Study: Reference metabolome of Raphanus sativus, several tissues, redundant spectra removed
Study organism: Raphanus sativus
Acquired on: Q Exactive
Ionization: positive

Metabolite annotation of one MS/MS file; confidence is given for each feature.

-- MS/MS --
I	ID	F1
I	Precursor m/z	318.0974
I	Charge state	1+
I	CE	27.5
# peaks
143.0731 999 C10H9N+•
318.0984 282 C16H16NO6+ precursor
160.0759 104 C10H10NO+
142.0652 89 C10H8N+
144.0811 83 C10H10N+
170.0600 29
86.0971 27
184.0757 24
130.0652 23
132.0809 21
115.0545 20
-> Composition C16H16NO6+; not identified further.

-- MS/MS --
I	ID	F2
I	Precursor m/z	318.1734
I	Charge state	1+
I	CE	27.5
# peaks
202.0898 999 C9H16NO2S+
132.0116 447 C4H6NO2S+
159.0476 304 C7H11O2S+
86.0066 252 C3H4NS+
303.0454 130
87.0270 120 C4H7S+
85.0113 116 C4H5S+
300.1631 112 C15H26NO3S+ (loss of H2O)
98.0971 86 C6H12N+
81.0706 84 C6H9+
113.0422 83 C6H9S+
174.0400 83
282.1521 74 C15H24NO2S+ (loss of 2 H2O)
156.0845 54 C8H14NS+
79.0551 51 C6H7+
212.0743 49
58.9959 46 C2H3S+
56.0504 44 C3H6N+
143.0732 43
318.1703 39
69.0707 32
55.0188 30
128.0345 26
55.0552 23
88.0399 21
186.0159 21
-> Likely formula C15H27NO4S ([M+H]+, ion C15H28NO4S+). Likely class: Carboxylic acids and derivatives.

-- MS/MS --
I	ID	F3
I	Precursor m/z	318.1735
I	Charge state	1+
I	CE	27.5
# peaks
202.0896 999 C9H16NO2S+
132.0115 450 C4H6NO2S+
159.0476 346 C7H11O2S+
86.0065 225 C3H4NS+
87.0269 169 C4H7S+
282.1522 166 C15H24NO2S+ (loss of 2 H2O)
300.1627 156 C15H26NO3S+ (loss of H2O)
81.0705 152 C6H9+
85.0112 113 C4H5S+
212.0740 92
318.1724 84 C15H28NO4S+ precursor
98.0969 76 C6H12N+
113.0421 73 C6H9S+
79.0549 70 C6H7+
156.0844 70 C8H14NS+
58.9959 53 C2H3S+
86.0971 41 C5H12N+
55.0187 40 C3H3O+
56.0504 37
69.0707 27
67.0549 26
86.9905 26
128.1070 24
143.0721 23
95.0860 22
138.0550 20
-> Likely formula C15H27NO4S ([M+H]+, ion C15H28NO4S+). Likely class: Carboxylic acids and derivatives.

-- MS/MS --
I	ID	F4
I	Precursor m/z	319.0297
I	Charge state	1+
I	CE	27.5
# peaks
221.0296 999 C7H9O8+ (loss of C4H2O3)
247.0454 236 C9H11O8+ (loss of C2O3)
239.0409 152
319.0299 120 C11H11O11+ precursor
275.0406 83 C10H11O9+ (loss of CO2)
301.0195 54 C11H9O10+ (loss of H2O)
203.0187 47 C7H7O7+
56.9657 39
257.0302 31
84.0814 26
217.0196 24
222.0319 21
-> Ion C11H11O11+; neutral C11H10O11, RDBE 7; structure open.

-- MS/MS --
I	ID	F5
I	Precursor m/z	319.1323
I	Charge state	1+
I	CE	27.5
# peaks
216.1053 999 C10H18NO2S+
156.0843 696 C8H14NS+
259.1114 474 C11H19N2O3S+ (loss of C2H4O2)
86.0065 221 C3H4NS+
277.1296 189
198.0947 182 C10H16NOS+
302.1249 135
113.0423 95 C6H9S+
301.1192 83
129.0739 67 C7H13S+
231.0769 66
98.0970 65 C6H12N+
122.0967 45 C8H12N+
56.0504 42 C3H6N+
145.0479 42
95.0861 40 C7H11+
70.0659 39
213.1059 39
81.0706 37
85.0111 36
144.0444 36
183.0293 36
58.9958 35
56.9655 34
123.0807 34
86.0970 33
84.0813 32
163.0391 32
74.0066 30
79.0548 29
273.1236 29
132.0444 27
91.0547 26
110.0967 26
283.1103 26
255.1144 24
-> Likely formula C13H22N2O5S ([M+H]+, ion C13H23N2O5S+). Likely class: Carboxylic acids and derivatives.

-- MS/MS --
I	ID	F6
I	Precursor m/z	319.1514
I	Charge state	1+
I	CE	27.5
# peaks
319.1513 999 C14H19N6O3+ precursor
277.1295 945 C13H17N4O3+ (loss of CH2N2)
302.1247 563 C14H16N5O3+ (loss of NH3)
231.0766 307 C12H11N2O3+ (loss of C2H8N4)
259.1190 257 C13H15N4O2+ (loss of CH4N2O)
132.0445 176 C8H6NO+
151.0613 96 C6H7N4O+
150.0549 90 C8H8NO2+
111.0557 73 C5H7N2O+
233.1396 68 C12H17N4O+ (loss of C2H2N2O2)
284.1145 62 C14H14N5O2+ (loss of H2O + NH3)
56.0504 61 C3H6N+
187.0865 61 C11H11N2O+
257.1031 57 C13H13N4O2+ (loss of CH6N2O)
134.0604 51 C8H8NO+
203.0811 47
126.0663 45 C5H8N3O+
113.0713 42 C5H9N2O+
202.0976 41 C11H12N3O+
230.0918 41
120.0446 35
242.0921 34
83.0609 30
70.0657 28
95.0608 27
140.0816 27
127.0741 26
301.1419 25
176.0708 24
57.0582 22
106.0655 21
60.0564 20
148.0389 20
234.1239 19
-> C14H19N6O3+ fits the precursor and fragments; [M+H]+ of C14H18N6O3. Structure not assigned.

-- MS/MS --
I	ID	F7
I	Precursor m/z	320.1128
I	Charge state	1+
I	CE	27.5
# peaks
130.0653 999 C9H8N+
182.0602 844 C12H8NO+
242.0811 612 C14H12NO3+ (loss of C2H6O3)
154.0652 557 C11H8N+
170.0601 145 C11H8NO+
168.0809 137 C12H10N+
210.0551 114 C13H8NO2+
254.0809 114 C15H12NO3+ (loss of CH6O3)
196.0759 105 C13H10NO+
224.0705 101 C14H10NO2+ (loss of C2H8O4)
214.0864 83 C13H12NO2+
198.0553 78 C12H8NO2+
222.0544 72
302.1015 71
184.0756 68 C12H10NO+
194.0596 67 C13H8NO+
284.0923 67 C16H14NO4+ (loss of 2 H2O)
272.0913 62
183.0671 54
155.0728 45
212.0710 42 C13H10NO2+
156.0806 41 C11H10N+
181.0521 40
240.0659 38
252.0662 35
71.0374 34
144.0813 34
167.0728 33
232.0977 32
142.0652 29
85.0288 24
202.0863 24
115.0549 22
146.0596 22
230.0811 22
270.0761 22
-> Likely formula C16H17NO6 ([M+H]+, ion C16H18NO6+).

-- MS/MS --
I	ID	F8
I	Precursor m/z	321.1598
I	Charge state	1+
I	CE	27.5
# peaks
146.0601 999 C9H8NO+
188.0707 962 C11H10NO2+
134.0966 931 C9H12N+
118.0655 515 C8H8N+
144.0809 243
321.1592 101 C20H21N2O2+ precursor
170.0602 84
117.0702 55 C9H9+
143.0729 51
142.0652 47
91.0548 42 C7H7+
303.0972 35
115.0543 32
145.1013 30
93.0705 29
119.0735 29
131.0856 29
95.0859 24
105.0706 24 C8H9+
107.0860 24
81.0707 23
79.0549 22
119.0860 21
-> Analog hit: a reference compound | CC(=O)N=C(Cc1ccccc1)C(=O)Nc1cc(C)ccc1C | [M+H]+ | delta +12.0000 | +C. Ion C20H21N2O2+, neutral C20H20N2O2. The scaffold is a hypothesis.

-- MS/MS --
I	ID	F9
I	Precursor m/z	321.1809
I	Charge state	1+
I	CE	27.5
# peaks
120.0810 999 C8H10N+
86.0970 936 C5H12N+
166.0864 551 C9H12NO2+
128.1071 468 C7H14NO+
156.1019 106 C8H14NO2+
93.0705 45 C7H9+
103.0547 45
79.0549 40 C6H7+
105.0702 40 C8H9+
107.0860 39 C8H11+
145.1013 38
91.0546 29 C7H7+
95.0859 27 C7H11+
131.0856 22
69.0706 21 C5H9+
-> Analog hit: Phe-C6:0 | CCCCCC(=O)NC(Cc1ccccc1)C(=O)O | [M+H]+ | delta +57.0215 | +C2H3NO. So [M+H]+ of C17H24N2O4. Treat the relationship as a lead only.

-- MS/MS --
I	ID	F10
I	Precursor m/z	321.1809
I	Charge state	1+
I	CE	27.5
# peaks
120.0811 999 C8H10N+
86.0971 992 C5H12N+
128.1072 733 C7H14NO+
166.0864 509 C9H12NO2+
303.2323 294
81.0705 292 C6H9+
93.0704 239 C7H9+
69.0707 220 C5H9+
95.0860 216 C7H11+
121.1016 209 C9H13+
107.0860 202 C8H11+
105.0704 190 C8H9+
109.1015 154 C8H13+
119.0861 152 C9H11+
145.1012 149 C11H13+
67.0551 139 C5H7+
91.0548 139 C7H7+
133.1013 127 C10H13+
135.1170 122 C10H15+
79.0549 120 C6H7+
123.1172 110 C9H15+
165.0914 106 C10H13O2+
131.0857 105 C10H11+
156.1022 103 C8H14NO2+
147.1169 101 C11H15+
175.1120 99 C12H15O+
159.1172 93 C12H15+
70.0660 88 C4H8N+
137.0962 87 C9H13O+
55.0551 86 C4H7+
285.2213 85
95.0497 82 C6H7O+
229.1598 76 C16H21O+ (loss of CH4N2O3)
71.0499 65 C4H7O+
69.0342 62 C4H5O+
84.0813 61 C5H10N+
-> Likely formula C17H24N2O4 ([M+H]+, ion C17H25N2O4+). Likely class: Carboxylic acids and derivatives.
Possible structures for C17H24N2O4 [M+H]+ (probability): CCC(C)C(NC(C)=O)C(=O)NC(Cc1ccccc1)C(=O)O (in silico), p=0.11; CC(=O)NC(CC(C)C)C(=O)NC(Cc1ccccc1)C(=O)O, p=0.06; something else, p=0.83

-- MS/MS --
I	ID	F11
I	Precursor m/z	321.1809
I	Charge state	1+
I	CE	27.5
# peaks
304.1543 999 C17H22NO4+ (loss of NH3)
321.1803 896 C17H25N2O4+ precursor
192.1383 883 C12H18NO+
262.1075 634 C14H16NO4+ (loss of C3H9N)
130.0652 519 C9H8N+
130.0502 449 C5H8NO3+
258.1489 410 C16H20NO2+ (loss of CH5NO2)
136.1121 339 C9H14N+
250.1075 319 C13H16NO4+ (loss of C4H9N)
206.0813 315 C11H12NO3+
84.0450 262 C4H6NO+
234.1121 261 C13H16NO3+ (loss of C4H9NO)
204.1021 227 C12H14NO2+
57.0344 208 C3H5O+
275.1755 203 C16H23N2O2+ (loss of CH2O2)
148.0757 193 C9H10NO+
150.0917 191 C9H12NO+
85.0291 187 C4H5O2+
202.1228 170 C13H16NO+
119.0859 155 C9H11+
174.1281 148 C12H16N+
94.0656 146 C6H8N+
230.1534 137
134.0967 136 C9H12N+
192.0651 127 C10H10NO3+
55.0551 124 C4H7+
81.0706 122 C6H9+
132.0811 122 C9H10N+
91.0547 116 C7H7+
248.1286 116 C14H18NO3+ (loss of C3H7NO)
160.1122 105 C11H14N+
67.0550 100 C5H7+
95.0862 100 C7H11+
120.0808 96 C8H10N+
93.0705 94 C7H9+
102.0553 94 C4H8NO2+
-> Likely formula C17H24N2O4 ([M+H]+, ion C17H25N2O4+).

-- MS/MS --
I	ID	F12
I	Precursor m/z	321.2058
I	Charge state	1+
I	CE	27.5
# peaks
69.0707 999 C5H9+
105.0703 939 C8H9+
91.0548 878 C7H7+
81.0706 873 C6H9+
79.0550 845 C6H7+
93.0704 824 C7H9+
119.0858 772 C9H11+
131.0858 679 C10H11+
67.0550 647 C5H7+
133.1014 630 C10H13+
321.2069 547 C19H29O4+ precursor
145.1011 501 C11H13+
95.0861 480 C7H11+
107.0860 457 C8H11+
247.1698 454 C16H23O2+ (loss of C3H6O2)
149.0961 399 C10H13O+
117.0702 329 C9H9+
57.0344 299 C3H5O+
107.0496 299 C7H7O+
121.1015 292 C9H13+
109.0653 288 C7H9O+
183.1014 273 C10H15O3+
55.0551 264 C4H7+
95.0497 190 C6H7O+
135.0809 187 C9H11O+
159.1168 185 C12H15+
201.1637 183 C15H21+
229.1582 181
55.0186 147 C3H3O+
109.1015 144 C8H13+
97.0651 143 C6H9O+
147.1168 136 C11H15+
211.1483 132 C16H19+
53.0393 119 C4H5+
143.0856 117 C11H11+
121.0649 116 C8H9O+
-> Composition C19H29O4+; not identified further.

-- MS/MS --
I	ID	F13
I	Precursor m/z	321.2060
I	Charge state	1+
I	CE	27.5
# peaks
79.0549 999 C6H7+
67.0551 944 C5H7+
91.0548 785 C7H7+
93.0704 747 C7H9+
81.0706 741 C6H9+
321.2063 681 C19H29O4+ precursor
105.0703 562 C8H9+
107.0859 554 C8H11+
131.0857 529 C10H11+
247.1693 515 C16H23O2+ (loss of C3H6O2)
119.0858 493 C9H11+
117.0702 471 C9H9+
133.1013 468 C10H13+
95.0861 452 C7H11+
149.0962 431 C10H13O+
145.1013 408 C11H13+
201.1637 353 C15H21+
121.1015 335 C9H13+
229.1588 307 C16H21O+ (loss of C3H8O3)
57.0344 278 C3H5O+
159.1170 276 C12H15+
55.0551 271 C4H7+
135.0807 252 C9H11O+
109.1016 233 C8H13+
69.0707 202 C5H9+
187.1117 193 C13H15O+
169.1015 183 C13H13+
95.0497 175 C6H7O+
135.1169 152 C10H15+
147.1169 147 C11H15+
187.1481 136 C14H19+
123.0807 135 C8H11O+
83.0499 125 C5H7O+
83.0862 118 C6H11+
129.0698 115 C10H9+
137.0966 110 C9H13O+
-> Composition C19H29O4+; not identified further.

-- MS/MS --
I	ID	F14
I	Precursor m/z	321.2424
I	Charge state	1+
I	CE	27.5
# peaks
165.1276 999 C11H17O+
321.2427 576 C20H33O3+ precursor
289.2162 474 C19H29O2+ (loss of CH4O)
109.0653 329 C7H9O+
95.0497 194 C6H7O+
93.0705 129 C7H9+
95.0861 124 C7H11+
81.0706 114 C6H9+
67.0550 110 C5H7+
55.0552 101 C4H7+
105.0705 93 C8H9+
71.0864 88 C5H11+
119.0856 87 C9H11+
79.0549 84 C6H7+
107.0860 74 C8H11+
121.0651 71 C8H9O+
69.0708 64 C5H9+
99.0807 64 C6H11O+
91.0547 61 C7H7+
57.0708 60 C4H9+
261.2211 57 C18H29O+ (loss of C2H4O2)
177.1276 54 C12H17O+
131.0856 50 C10H11+
121.1013 46 C9H13+
85.0653 45 C5H9O+
135.0806 45 C9H11O+
109.1016 44 C8H13+
137.0964 43 C9H13O+
191.1432 43 C13H19O+
123.0806 41 C8H11O+
173.1325 40 C13H17+
145.1014 39
163.1120 38
97.0653 37
133.1010 32
147.1169 32
-> Composition C20H33O3+; not identified further.
Possible structures (probability): methyl (E)-9-(3-methyl-5-pentylfuran-2-yl)non-8-enoate, CCCCCc1cc(C)c(C=CCCCCCCC(=O)OC)o1 as [M+H]+, p=0.27; methyl 9-hydroxy-9-(3-methyl-5-pentylfuran-2-yl)nonanoate, CCCCCc1cc(C)c(C(O)CCCCCCCC(=O)OC)o1 as [M+H-H2O]+, p=0.06; something else, p=0.67

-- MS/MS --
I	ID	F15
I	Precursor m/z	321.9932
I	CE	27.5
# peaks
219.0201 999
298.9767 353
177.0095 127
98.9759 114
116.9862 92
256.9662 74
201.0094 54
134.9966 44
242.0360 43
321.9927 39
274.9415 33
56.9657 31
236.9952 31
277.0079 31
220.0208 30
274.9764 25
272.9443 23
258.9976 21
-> Unassigned.

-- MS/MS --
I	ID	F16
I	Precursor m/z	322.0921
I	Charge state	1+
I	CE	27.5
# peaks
146.0601 999 C9H8NO+
174.0552 82 C10H8NO2+
85.0291 74 C4H5O2+
322.0933 69 C15H16NO7+ precursor
258.0762 58 C14H12NO4+ (loss of CH2O2 + H2O)
132.0445 50 C8H6NO+
192.1384 50
304.0822 46 C15H14NO6+ (loss of H2O)
70.0659 37
202.0896 31
276.0868 27
84.0451 26
128.0497 25
228.0655 25
118.0654 21
119.0856 20
-> Composition C15H16NO7+; not identified further.
Possible structures (probability): O=C1OC2C(O)COC2(O)C1(O)Cc1c[nH]c2cccc(O)c12 as [M+H]+ (in silico), p=0.08; O=C(OC1=C(CO)N=C2C=CC=CC21)C1OC(O)(CO)C(O)C1O as [M+H-H2O]+, p=0.03; something else, p=0.89

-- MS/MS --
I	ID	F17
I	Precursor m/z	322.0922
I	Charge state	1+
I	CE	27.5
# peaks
146.0602 999 C9H8NO+
174.0552 84 C10H8NO2+
322.0920 74 C15H16NO7+ precursor
132.0446 54 C8H6NO+
258.0764 49 C14H12NO4+ (loss of CH2O2 + H2O)
304.0817 40 C15H14NO6+ (loss of H2O)
276.0871 29
118.0655 27
128.0495 24
228.0652 22
160.0759 20
-> Composition C15H16NO7+; not identified further.
Possible structures (probability): O=C1OC2C(O)COC2(O)C1(O)Cc1c[nH]c2cccc(O)c12 as [M+H]+ (in silico), p=0.08; O=C(OC1=C(CO)N=C2C=CC=CC21)C1OC(O)(CO)C(O)C1O as [M+H-H2O]+, p=0.03; something else, p=0.89

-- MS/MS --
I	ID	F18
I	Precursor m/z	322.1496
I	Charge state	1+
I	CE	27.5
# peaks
255.0865 999 C12H15O6+ (loss of CH9NO2)
81.0705 339 C6H9+
165.0912 216 C10H13O2+
211.0970 216 C11H15O4+
193.0859 214 C11H13O3+
79.0549 213 C6H7+
109.0651 195 C7H9O+
97.0652 178 C6H9O+
130.0653 167
147.0807 132 C10H11O+
91.0548 130 C7H7+
95.0133 124 C5H3O2+
95.0496 123 C6H7O+
93.0704 116 C7H9+
273.0956 116
119.0857 113 C9H11+
163.0756 111 C10H11O2+
146.0602 107
237.0754 107 C12H13O5+ (loss of CH11NO3)
209.0806 102 C11H13O4+
57.0343 94 C3H5O+
85.0291 94 C4H5O2+
70.0658 89
139.0390 86 C7H7O3+
181.0865 86 C10H13O3+
67.0549 85 C5H7+
69.0343 85 C4H5O+
227.0915 80 C11H15O5+ (loss of C2H9NO3)
55.0187 78 C3H3O+
197.0449 78
183.1019 73 C10H15O3+
107.0495 72 C7H7O+
55.0550 69 C4H7+
182.0604 68
137.0598 63 C8H9O2+
105.0703 58 C8H9+
-> Likely formula C13H20O8 ([M+NH4]+, ion C13H24NO8+).
